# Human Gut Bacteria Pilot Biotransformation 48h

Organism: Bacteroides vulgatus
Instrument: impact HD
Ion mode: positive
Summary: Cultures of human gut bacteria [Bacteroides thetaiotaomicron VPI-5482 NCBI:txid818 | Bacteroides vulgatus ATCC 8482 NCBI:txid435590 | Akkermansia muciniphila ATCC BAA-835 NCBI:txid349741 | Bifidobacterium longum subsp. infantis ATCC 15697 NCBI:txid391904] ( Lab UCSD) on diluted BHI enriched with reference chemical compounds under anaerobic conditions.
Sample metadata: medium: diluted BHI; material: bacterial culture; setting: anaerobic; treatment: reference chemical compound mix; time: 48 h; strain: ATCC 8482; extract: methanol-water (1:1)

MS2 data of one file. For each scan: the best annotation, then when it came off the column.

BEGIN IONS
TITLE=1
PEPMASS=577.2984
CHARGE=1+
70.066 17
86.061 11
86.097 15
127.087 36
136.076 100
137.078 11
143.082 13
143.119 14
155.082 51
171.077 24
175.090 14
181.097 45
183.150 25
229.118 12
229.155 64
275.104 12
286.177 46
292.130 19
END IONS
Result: Likely formula C27H40N6O8 ([M+H]+, ion C27H41N6O8+). Estimated probability 0.92. It comes off at 2.6 min.
Peak formulas, by exact mass: 70.066 C4H8N+; 86.097 C5H12N+; 127.087 C6H11N2O+; 136.076 C8H10NO+; 143.082 C6H11N2O2+; 143.119 C7H15N2O+; 155.082 C7H11N2O2+; 171.077 C7H11N2O3+; 181.097 C9H13N2O2+; 183.150 C10H19N2O+; 229.118 C10H17N2O4+; 229.155 C11H21N2O3+; 275.104 C15H11N6+; 286.177 C13H24N3O4+; 292.130 C14H18N3O4+

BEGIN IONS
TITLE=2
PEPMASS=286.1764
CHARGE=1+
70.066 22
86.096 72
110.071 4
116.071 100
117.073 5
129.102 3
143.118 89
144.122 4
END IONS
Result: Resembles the [M+H]+ spectrum of Valylproline (CC(C)C(N)C(=O)N1CCCC1C(=O)O, m/z 215.1390); the precursor differs by +C3H5NO. So [M+H]+ of C13H23N3O4. The link is tentative. It comes off at 2.2 min.
Peak formulas, by exact mass: 70.066 C4H8N+; 86.096 C5H12N+; 116.071 C5H10NO2+; 129.102 C6H13N2O+; 143.118 C7H15N2O+

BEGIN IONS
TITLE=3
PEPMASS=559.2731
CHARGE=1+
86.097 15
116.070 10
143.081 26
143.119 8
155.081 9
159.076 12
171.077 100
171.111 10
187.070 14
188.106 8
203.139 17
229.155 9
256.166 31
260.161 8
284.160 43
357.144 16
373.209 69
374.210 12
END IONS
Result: Likely formula C23H38N6O10 ([M+H]+, ion C23H39N6O10+). Estimated probability 0.94. It comes off at 1.2 min.
Peak formulas, by exact mass: 86.097 C5H12N+; 116.070 C5H10NO2+; 143.081 C6H11N2O2+; 155.081 C7H11N2O2+; 159.076 C6H11N2O3+; 171.077 C7H11N2O3+; 187.070 C5H9N5O3+•; 203.139 C9H19N2O3+; 229.155 C11H21N2O3+; 256.166 C12H22N3O3+; 260.161 C11H22N3O4+; 284.160 C13H22N3O4+; 373.209 C16H29N4O6+

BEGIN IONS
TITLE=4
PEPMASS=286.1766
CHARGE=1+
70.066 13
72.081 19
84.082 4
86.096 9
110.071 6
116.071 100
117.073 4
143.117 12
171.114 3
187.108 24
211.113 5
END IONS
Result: Likely formula C13H23N3O4 ([M+H]+, ion C13H24N3O4+). Estimated probability 0.96. It comes off at 0.5 min.
Ranked candidates for C13H23N3O4 [M+H]+: Val-Ala-Pro, CC(NC(=O)C(N)C(C)C)C(=O)N1CCCC1C(=O)O: 0.41; something else: 0.59
Peak formulas, by exact mass: 70.066 C4H8N+; 72.081 C4H10N+; 86.096 C5H12N+; 110.071 C5H8N3+; 116.071 C5H10NO2+; 143.117 C7H15N2O+; 187.108 C8H15N2O3+

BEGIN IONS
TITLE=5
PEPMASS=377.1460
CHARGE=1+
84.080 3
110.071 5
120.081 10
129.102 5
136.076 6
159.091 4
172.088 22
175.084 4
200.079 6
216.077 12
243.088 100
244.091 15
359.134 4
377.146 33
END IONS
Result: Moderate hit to Riboflavin, Cc1cc2nc3c(O)nc(=O)nc-3n(CC(O)C(O)C(O)CO)c2cc1C; C17H20N4O6 as [M+H]+. The formula is firmer than the structure. It comes off at 2.6 min.
Peak formulas, by exact mass: 172.088 C12H12O+•; 216.077 C11H10N3O2+; 243.088 C12H11N4O2+; 377.146 C17H21N4O6+ precursor

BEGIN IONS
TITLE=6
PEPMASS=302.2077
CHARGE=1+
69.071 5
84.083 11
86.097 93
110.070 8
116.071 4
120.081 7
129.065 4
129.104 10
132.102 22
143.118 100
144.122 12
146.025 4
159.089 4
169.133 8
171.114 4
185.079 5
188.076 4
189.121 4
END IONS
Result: Likely formula C14H27N3O4 ([M+H]+, ion C14H28N3O4+). Estimated probability 0.97. It comes off at 2.8 min.
Peak formulas, by exact mass: 86.097 C5H12N+; 116.071 C5H10NO2+; 120.081 C8H10N+; 129.065 C5H9N2O2+; 132.102 C6H14NO2+; 143.118 C7H15N2O+; 169.133 C9H17N2O+

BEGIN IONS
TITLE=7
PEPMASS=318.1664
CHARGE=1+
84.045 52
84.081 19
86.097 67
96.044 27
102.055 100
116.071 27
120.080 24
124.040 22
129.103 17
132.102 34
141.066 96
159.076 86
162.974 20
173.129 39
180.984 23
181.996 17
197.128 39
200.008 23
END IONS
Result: Likely formula C13H23N3O6 ([M+H]+, ion C13H24N3O6+). Class: Carboxylic acids and derivatives. Estimated probability 0.96. It comes off at 0.8 min.
Ranked candidates for C13H23N3O6 [M+H]+: Gly-Glu-Leu, CC(C)CC(NC(=O)C(CCC(=O)O)NC(=O)CN)C(=O)O: 0.11; Gly-Glu-Ile, CCC(C)C(NC(=O)C(CCC(=O)O)NC(=O)CN)C(=O)O: 0.08; something else: 0.81
Peak formulas, by exact mass: 84.045 C4H6NO+; 84.081 C5H10N+; 86.097 C5H12N+; 96.044 C5H6NO+; 102.055 C4H8NO2+; 116.071 C5H10NO2+; 124.040 C6H6NO2+; 129.103 C6H13N2O+; 132.102 C6H14NO2+; 141.066 C6H9N2O2+; 159.076 C6H11N2O3+; 173.129 C8H17N2O2+; 197.128 C10H17N2O2+

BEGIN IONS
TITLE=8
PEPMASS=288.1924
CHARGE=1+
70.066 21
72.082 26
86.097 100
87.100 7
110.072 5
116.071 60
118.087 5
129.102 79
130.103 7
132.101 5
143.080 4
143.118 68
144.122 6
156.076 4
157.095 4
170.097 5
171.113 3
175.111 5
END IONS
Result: Likely formula C13H25N3O4 ([M+H]+, ion C13H26N3O4+). Estimated probability 0.96. It comes off at 2.3 min.
Ranked candidates for C13H25N3O4 [M+H]+: Gly-Ile-Val, CCC(C)C(NC(=O)CN)C(=O)NC(C(=O)O)C(C)C: 0.07; Gly-Val-Ile, CCC(C)C(NC(=O)C(NC(=O)CN)C(C)C)C(=O)O: 0.06; something else: 0.87
Peak formulas, by exact mass: 70.066 C4H8N+; 86.097 C5H12N+; 116.071 C5H10NO2+; 118.087 C5H12NO2+; 129.102 C6H13N2O+; 143.118 C7H15N2O+; 170.097 C12H12N+

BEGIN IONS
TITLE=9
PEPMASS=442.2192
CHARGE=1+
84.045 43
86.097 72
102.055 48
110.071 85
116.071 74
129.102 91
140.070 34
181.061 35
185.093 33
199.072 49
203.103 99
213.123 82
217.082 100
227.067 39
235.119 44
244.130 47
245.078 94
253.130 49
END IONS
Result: Ion formula C20H32N3O8+; adduct and structure open. Another ion of the same compound would help confirm this. Estimated probability 0.94. It comes off at 2.5 min.
Peak formulas, by exact mass: 84.045 C4H6NO+; 86.097 C5H12N+; 102.055 C4H8NO2+; 110.071 C5H8N3+; 116.071 C5H10NO2+; 129.102 C6H13N2O+; 140.070 C7H10NO2+; 181.061 C8H9N2O3+; 185.093 C8H13N2O3+; 199.072 C8H11N2O4+; 203.103 C8H15N2O4+; 213.123 C10H17N2O3+; 217.082 C8H13N2O5+; 227.067 C9H11N2O5+; 244.130 C10H18N3O4+; 245.078 C9H13N2O6+

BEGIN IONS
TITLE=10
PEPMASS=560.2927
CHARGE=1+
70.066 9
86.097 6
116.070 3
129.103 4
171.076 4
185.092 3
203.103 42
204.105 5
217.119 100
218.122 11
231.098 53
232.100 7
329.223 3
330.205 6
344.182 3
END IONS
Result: Likely formula C24H41N5O10 ([M+H]+, ion C24H42N5O10+). Estimated probability 0.97. It comes off at 2.5 min.
Ranked candidates for C24H41N5O10 [M+H]+: CCC(C)C(NC(=O)C(CCC(=O)O)NC(=O)C(N)C(C)O)C(=O)N1CCCC1C(=O)NC(C(=O)O)C(C)O (in silico): 0.12; CC(C)CC(NC(=O)C(CCC(=O)O)NC(=O)C(N)C(C)O)C(=O)N1CCCC1C(=O)NC(C(=O)O)C(C)O (in silico): 0.07; something else: 0.81
Peak formulas, by exact mass: 70.066 C4H8N+; 86.097 C5H12N+; 129.103 C6H13N2O+; 203.103 C8H15N2O4+; 217.119 C9H17N2O4+; 231.098 C9H15N2O5+

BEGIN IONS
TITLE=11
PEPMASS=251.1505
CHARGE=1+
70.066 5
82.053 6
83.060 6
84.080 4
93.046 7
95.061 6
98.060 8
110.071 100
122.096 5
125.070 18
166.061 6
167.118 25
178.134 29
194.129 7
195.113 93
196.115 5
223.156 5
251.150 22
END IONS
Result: Likely formula C12H18N4O2 ([M+H]+, ion C12H19N4O2+). Estimated probability 0.84. It comes off at 0.4 min.
Ranked candidates for C12H18N4O2 [M+H]+: Cyclo(histidyl-leucyl), CC(C)CC1NC(=O)C(Cc2cnc[nH]2)NC1=O: 0.37; something else: 0.63
Peak formulas, by exact mass: 70.066 C4H8N+; 83.060 C4H7N2+; 95.061 C5H7N2+; 98.060 C5H8NO+; 110.071 C5H8N3+; 122.096 C8H12N+; 125.070 C6H9N2O+; 166.061 C7H8N3O2+; 167.118 C9H15N2O+; 178.134 C10H16N3+; 194.129 C10H16N3O+; 195.113 C10H15N2O2+; 223.156 C11H19N4O+; 251.150 C12H19N4O2+ precursor

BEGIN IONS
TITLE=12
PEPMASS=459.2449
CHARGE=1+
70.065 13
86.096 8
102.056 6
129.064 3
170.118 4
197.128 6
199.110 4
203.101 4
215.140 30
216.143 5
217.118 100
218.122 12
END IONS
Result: Ion formula C20H35N4O8+; adduct and structure open. Class: Polypeptides. Estimated probability 0.93. It comes off at 1.8 min.
Peak formulas, by exact mass: 70.065 C4H8N+; 86.096 C5H12N+; 102.056 C4H8NO2+; 197.128 C10H17N2O2+; 215.140 C10H19N2O3+; 217.118 C9H17N2O4+

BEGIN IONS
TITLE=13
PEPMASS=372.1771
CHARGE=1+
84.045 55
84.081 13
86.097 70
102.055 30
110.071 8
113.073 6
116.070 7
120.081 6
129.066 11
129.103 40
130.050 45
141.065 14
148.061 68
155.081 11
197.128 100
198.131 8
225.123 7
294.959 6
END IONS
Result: Likely formula C16H25N3O7 ([M+H]+, ion C16H26N3O7+). Class: Polypeptides. Estimated probability 0.90. It comes off at 2.2 min.
Ranked candidates: CC(C)CC(NC(=O)C1CCC(=O)N1)C(=O)NC(CCC(=O)O)C(=O)O as [M+H]+ (in silico): 0.15; Glu-Leu-Glu, CC(C)CC(NC(=O)C(N)CCC(=O)O)C(=O)NC(CCC(=O)O)C(=O)O as [M+H-H2O]+: 0.10; something else: 0.75
Peak formulas, by exact mass: 84.045 C4H6NO+; 84.081 C5H10N+; 86.097 C5H12N+; 102.055 C4H8NO2+; 110.071 C5H8N3+; 120.081 C8H10N+; 129.066 C5H9N2O2+; 129.103 C6H13N2O+; 130.050 C5H8NO3+; 141.065 C6H9N2O2+; 148.061 C5H10NO4+; 155.081 C7H11N2O2+; 197.128 C10H17N2O2+; 225.123 C11H17N2O3+

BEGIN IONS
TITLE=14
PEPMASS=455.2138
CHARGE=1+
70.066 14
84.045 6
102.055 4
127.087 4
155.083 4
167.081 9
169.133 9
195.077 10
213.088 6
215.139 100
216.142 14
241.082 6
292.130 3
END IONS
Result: Likely formula C20H30N4O8 ([M+H]+, ion C20H31N4O8+). Estimated probability 0.98. It comes off at 2.2 min.
Ranked candidates for C20H30N4O8 [M+H]+: CC(C)C(NC(=O)C1CCCN1C(=O)C(CCC(=O)O)NC(=O)C1CCC(=O)N1)C(=O)O (in silico): 0.22; something else: 0.78
Peak formulas, by exact mass: 70.066 C4H8N+; 84.045 C4H6NO+; 102.055 C4H8NO2+; 167.081 C8H11N2O2+; 169.133 C9H17N2O+; 195.077 C9H11N2O3+; 213.088 C9H13N2O4+; 215.139 C10H19N2O3+; 241.082 C10H13N2O5+

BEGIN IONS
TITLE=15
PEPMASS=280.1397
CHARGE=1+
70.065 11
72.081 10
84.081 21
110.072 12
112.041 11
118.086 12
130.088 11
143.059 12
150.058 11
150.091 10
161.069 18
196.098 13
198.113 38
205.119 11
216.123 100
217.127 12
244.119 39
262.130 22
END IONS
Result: Likely formula C11H21NO7 ([M+H]+, ion C11H22NO7+). Estimated probability 0.96. It comes off at 0.3 min.
Ranked candidates for C11H21NO7 [M+H]+: CC(C)C(NCC(=O)C(O)C(O)C(O)CO)C(=O)O: 0.22; N-(1-Deoxy-1-fructosyl)valine, CC(C)C(NCC1(O)OC(CO)C(O)C1O)C(=O)O: 0.20; N-(1-deoxy-fructopyranos-1-yl)-valine betaine, CC(C)C(NCC1(O)OCC(O)C(O)C1O)C(=O)O: 0.19; CC(C)C(NC(C=O)C(O)C(O)C(O)CO)C(=O)O: 0.08; something else: 0.31
Peak formulas, by exact mass: 70.065 C4H8N+; 72.081 C4H10N+; 84.081 C5H10N+; 118.086 C5H12NO2+; 150.091 C9H12NO+; 198.113 C10H16NO3+; 216.123 C10H18NO4+; 244.119 C11H18NO5+

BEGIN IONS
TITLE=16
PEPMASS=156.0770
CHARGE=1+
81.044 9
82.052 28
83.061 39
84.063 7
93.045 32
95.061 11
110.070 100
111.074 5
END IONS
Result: C6H9N3O2, seen as [M+H]+. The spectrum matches histidine, OC(=O)C(N)Cc1cnc[nH]1 (MSI level 2). It comes off at 0.2 min.
Peak formulas, by exact mass: 83.061 C4H7N2+ from *Cc1cnc[nH]1; 93.045 C5H5N2+; 95.061 C5H7N2+; 110.070 C5H8N3+ histidine immonium

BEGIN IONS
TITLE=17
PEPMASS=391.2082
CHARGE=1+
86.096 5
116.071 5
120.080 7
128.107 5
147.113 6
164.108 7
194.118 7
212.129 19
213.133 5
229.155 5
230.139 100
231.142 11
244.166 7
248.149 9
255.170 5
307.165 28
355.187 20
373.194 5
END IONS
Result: Likely formula C17H30N2O8 ([M+H]+, ion C17H31N2O8+). Estimated probability 0.92. It comes off at 1.2 min.
Ranked candidates for C17H30N2O8 [M+H]+: CC(C)CC(NCC(=O)C(O)C(O)C(O)CO)C(=O)N1CCCC1C(=O)O (in silico): 0.17; CCC(C)C(NCC(=O)C(O)C(O)C(O)CO)C(=O)N1CCCC1C(=O)O (in silico): 0.03; something else: 0.80
Peak formulas, by exact mass: 86.096 C5H12N+; 116.071 C5H10NO2+; 120.080 C8H10N+; 128.107 C7H14NO+; 147.113 C6H15N2O2+; 164.108 C10H14NO+; 194.118 C11H16NO2+; 212.129 C11H18NO3+; 229.155 C11H21N2O3+; 230.139 C11H20NO4+; 248.149 C11H22NO5+; 255.170 C13H23N2O3+; 307.165 C16H23N2O4+; 355.187 C17H27N2O6+

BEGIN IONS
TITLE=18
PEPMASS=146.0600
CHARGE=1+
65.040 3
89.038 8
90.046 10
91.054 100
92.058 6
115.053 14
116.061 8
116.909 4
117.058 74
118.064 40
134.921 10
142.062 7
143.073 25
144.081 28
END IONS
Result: Ion formula C9H8NO+; adduct and structure open. May be an in-source fragment. Estimated probability 1.00. It comes off at 0.9 min.
Peak formulas, by exact mass: 89.038 C7H5+; 91.054 C7H7+; 117.058 C8H7N+•; 118.064 C8H8N+

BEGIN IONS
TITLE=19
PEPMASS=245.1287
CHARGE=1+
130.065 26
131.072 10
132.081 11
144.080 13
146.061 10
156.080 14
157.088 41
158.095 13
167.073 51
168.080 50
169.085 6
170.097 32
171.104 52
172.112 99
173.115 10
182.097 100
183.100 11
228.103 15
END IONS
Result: Likely formula C14H16N2O2 ([M+H]+, ion C14H17N2O2+). Estimated probability 0.96. It comes off at 2.5 min.
Ranked candidates for C14H16N2O2 [M+H]+: CC1(C)NC(C(=O)O)Cc2c1[nH]c1ccccc21: 0.36; CCC1NC(C(=O)O)Cc2c1[nH]c1ccccc21: 0.18; something else: 0.46
Peak formulas, by exact mass: 130.065 C9H8N+; 132.081 C9H10N+; 144.080 C10H10N+; 146.061 C9H8NO+; 156.080 C11H10N+; 157.088 C11H11N+•; 167.073 C12H9N+•; 168.080 C12H10N+; 170.097 C12H12N+; 171.104 C12H13N+•; 172.112 C12H14N+; 182.097 C13H12N+; 228.103 C14H14NO2+

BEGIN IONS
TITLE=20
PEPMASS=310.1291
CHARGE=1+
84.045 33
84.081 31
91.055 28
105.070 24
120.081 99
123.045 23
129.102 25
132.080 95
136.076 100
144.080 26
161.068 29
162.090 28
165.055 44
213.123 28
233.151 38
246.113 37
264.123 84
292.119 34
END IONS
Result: Ion formula C15H20NO6+; adduct and structure open. Estimated probability 0.99. It comes off at 0.5 min.
Ranked candidates for C15H21NO7 [M+H-H2O]+: O=CC(NC(Cc1ccccc1)C(=O)O)C(O)C(O)C(O)CO: 0.27; something else: 0.73
Peak formulas, by exact mass: 84.045 C4H6NO+; 84.081 C5H10N+; 91.055 C7H7+; 105.070 C8H9+; 120.081 C8H10N+; 123.045 C7H7O2+; 132.080 C9H10N+; 136.076 C8H10NO+; 144.080 C10H10N+; 165.055 C9H9O3+; 246.113 C14H16NO3+; 264.123 C14H18NO4+; 292.119 C15H18NO5+

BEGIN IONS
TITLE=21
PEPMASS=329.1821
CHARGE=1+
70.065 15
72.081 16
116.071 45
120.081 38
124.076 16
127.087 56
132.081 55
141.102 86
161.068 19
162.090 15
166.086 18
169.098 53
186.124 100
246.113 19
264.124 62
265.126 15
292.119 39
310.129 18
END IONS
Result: Likely formula C14H24N4O5 ([M+H]+, ion C14H25N4O5+). Estimated probability 0.99. It comes off at 0.6 min.
Ranked candidates for C14H24N4O5 [M+H]+: Asn-Val-Pro, CC(C)C(NC(=O)C(N)CC(N)=O)C(=O)N1CCCC1C(=O)O: 0.48; something else: 0.52
Peak formulas, by exact mass: 70.065 C4H8N+; 72.081 C4H10N+; 116.071 C5H10NO2+; 120.081 C8H10N+; 124.076 C7H10NO+; 127.087 C6H11N2O+; 132.081 C9H10N+; 141.102 C7H13N2O+; 162.090 C10H12NO+; 166.086 C9H12NO2+; 169.098 C8H13N2O2+; 186.124 C8H16N3O2+

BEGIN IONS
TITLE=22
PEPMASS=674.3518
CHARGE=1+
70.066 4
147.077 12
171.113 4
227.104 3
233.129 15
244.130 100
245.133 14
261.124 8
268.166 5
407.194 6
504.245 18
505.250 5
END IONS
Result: Likely formula C32H47N7O9 ([M+H]+, ion C32H48N7O9+). Estimated probability 0.97. It comes off at 2.5 min.
Ranked candidates for C32H47N7O9 [M+H]+: CC(N)C(=O)NC(C(=O)N1CCCC1C(=O)NC(Cc1ccc(O)cc1)C(=O)N1CCCC1C(=O)NC(CCC(N)=O)C(=O)O)C(C)C: 0.51; something else: 0.49
Peak formulas, by exact mass: 70.066 C4H8N+; 147.077 C5H11N2O3+; 233.129 C13H17N2O2+; 261.124 C14H17N2O3+; 268.166 C13H22N3O3+; 407.194 C19H27N4O6+; 504.245 C24H34N5O7+

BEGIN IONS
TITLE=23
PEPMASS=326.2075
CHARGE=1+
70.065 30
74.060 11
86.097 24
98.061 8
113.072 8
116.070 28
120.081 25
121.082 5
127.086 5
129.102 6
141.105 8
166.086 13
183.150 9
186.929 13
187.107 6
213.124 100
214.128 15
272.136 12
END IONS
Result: Likely formula C16H27N3O4 ([M+H]+, ion C16H28N3O4+). Estimated probability 0.97. It comes off at 1.2 min.
Ranked candidates for C16H27N3O4 [M+H]+: Leu-Pro-Pro, CC(C)CC(N)C(=O)N1CCCC1C(=O)N1CCCC1C(=O)O: 0.49; Ile-Pro-Pro, CCC(C)C(N)C(=O)N1CCCC1C(=O)N1CCCC1C(=O)O: 0.32; something else: 0.19
Peak formulas, by exact mass: 70.065 C4H8N+; 74.060 C3H8NO+; 86.097 C5H12N+; 98.061 C5H8NO+; 116.070 C5H10NO2+; 120.081 C8H10N+; 127.086 C6H11N2O+; 129.102 C6H13N2O+; 166.086 C9H12NO2+; 183.150 C10H19N2O+; 187.107 C8H15N2O3+; 213.124 C10H17N2O3+

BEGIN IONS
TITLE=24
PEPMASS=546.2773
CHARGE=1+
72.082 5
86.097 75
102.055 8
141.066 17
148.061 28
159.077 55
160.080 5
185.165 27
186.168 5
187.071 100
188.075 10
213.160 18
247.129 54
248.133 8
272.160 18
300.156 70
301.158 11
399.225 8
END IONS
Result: Likely formula C23H39N5O10 ([M+H]+, ion C23H40N5O10+). Estimated probability 1.00. It comes off at 2.2 min.
Peak formulas, by exact mass: 86.097 C5H12N+; 102.055 C4H8NO2+; 141.066 C6H9N2O2+; 159.077 C6H11N2O3+; 185.165 C10H21N2O+; 187.071 C7H11N2O4+; 213.160 C11H21N2O2+; 247.129 C10H19N2O5+; 272.160 C12H22N3O4+; 300.156 C13H22N3O5+

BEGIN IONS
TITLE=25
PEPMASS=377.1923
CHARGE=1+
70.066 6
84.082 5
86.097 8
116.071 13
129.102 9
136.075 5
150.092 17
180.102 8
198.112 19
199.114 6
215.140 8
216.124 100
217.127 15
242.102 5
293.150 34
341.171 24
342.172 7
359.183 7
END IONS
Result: Likely formula C16H28N2O8 ([M+H]+, ion C16H29N2O8+). Estimated probability 0.97. It comes off at 0.7 min.
Ranked candidates for C16H28N2O8 [M+H]+: CC(C)C(NCC(=O)C(O)C(O)C(O)CO)C(=O)N1CCCC1C(=O)O (in silico): 0.14; something else: 0.86
Peak formulas, by exact mass: 86.097 C5H12N+; 116.071 C5H10NO2+; 129.102 C6H13N2O+; 150.092 C9H12NO+; 180.102 C10H14NO2+; 198.112 C10H16NO3+; 216.124 C10H18NO4+; 242.102 C11H16NO5+; 293.150 C15H21N2O4+; 341.171 C16H25N2O6+

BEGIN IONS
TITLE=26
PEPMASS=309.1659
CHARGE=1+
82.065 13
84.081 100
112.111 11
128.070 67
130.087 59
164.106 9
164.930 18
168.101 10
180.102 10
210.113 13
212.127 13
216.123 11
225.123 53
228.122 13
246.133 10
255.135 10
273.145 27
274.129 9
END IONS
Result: Tentative: fructosyl-lysine (C12H24N2O7, [M+H]+), OC(CO)C(O)C(O)C(=O)CNCCCCC(N)C(=O)O, or a close isomer. It comes off at 0.2 min.
Peak formulas, by exact mass: 82.065 C5H8N+; 84.081 C5H10N+; 128.070 C6H10NO2+; 130.087 C6H12NO2+; 164.106 C10H14NO+; 180.102 C10H14NO2+; 210.113 C11H16NO3+; 225.123 C11H17N2O3+; 273.145 C12H21N2O5+

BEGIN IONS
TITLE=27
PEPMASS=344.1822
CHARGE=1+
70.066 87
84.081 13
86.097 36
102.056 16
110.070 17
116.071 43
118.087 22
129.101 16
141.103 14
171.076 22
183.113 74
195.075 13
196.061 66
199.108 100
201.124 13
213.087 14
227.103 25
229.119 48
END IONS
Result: Likely formula C15H25N3O6 ([M+H]+, ion C15H26N3O6+). Estimated probability 0.97. It comes off at 0.8 min.
Ranked candidates for C15H25N3O6 [M+H]+: Pro-Glu-Val, CC(C)C(NC(=O)C(CCC(=O)O)NC(=O)C1CCCN1)C(=O)O: 0.20; something else: 0.80
Peak formulas, by exact mass: 70.066 C4H8N+; 84.081 C5H10N+; 86.097 C5H12N+; 102.056 C4H8NO2+; 110.070 C5H8N3+; 116.071 C5H10NO2+; 118.087 C5H12NO2+; 141.103 C7H13N2O+; 171.076 C7H11N2O3+; 183.113 C9H15N2O2+; 196.061 C9H10NO4+; 199.108 C9H15N2O3+; 201.124 C9H17N2O3+; 213.087 C9H13N2O4+; 227.103 C10H15N2O4+; 229.119 C10H17N2O4+

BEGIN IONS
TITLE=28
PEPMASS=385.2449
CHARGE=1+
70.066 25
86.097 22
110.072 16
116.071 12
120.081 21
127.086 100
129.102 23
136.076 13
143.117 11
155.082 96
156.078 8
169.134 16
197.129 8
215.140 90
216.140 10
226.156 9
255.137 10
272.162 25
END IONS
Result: Likely formula C18H32N4O5 ([M+H]+, ion C18H33N4O5+). Class: Polypeptides. Estimated probability 0.95. It comes off at 2.6 min.
Ranked candidates for C18H32N4O5 [M+H]+: CC(C)CC(N)C(=O)NCC(=O)N1CCCC1C(=O)NC(C(=O)O)C(C)C (in silico): 0.09; CCC(C)C(N)C(=O)NCC(=O)N1CCCC1C(=O)NC(C(=O)O)C(C)C (in silico): 0.06; something else: 0.85
Peak formulas, by exact mass: 70.066 C4H8N+; 86.097 C5H12N+; 110.072 C5H8N3+; 116.071 C5H10NO2+; 120.081 C8H10N+; 127.086 C6H11N2O+; 129.102 C6H13N2O+; 136.076 C8H10NO+; 155.082 C7H11N2O2+; 169.134 C9H17N2O+; 197.129 C10H17N2O2+; 215.140 C10H19N2O3+; 226.156 C11H20N3O2+
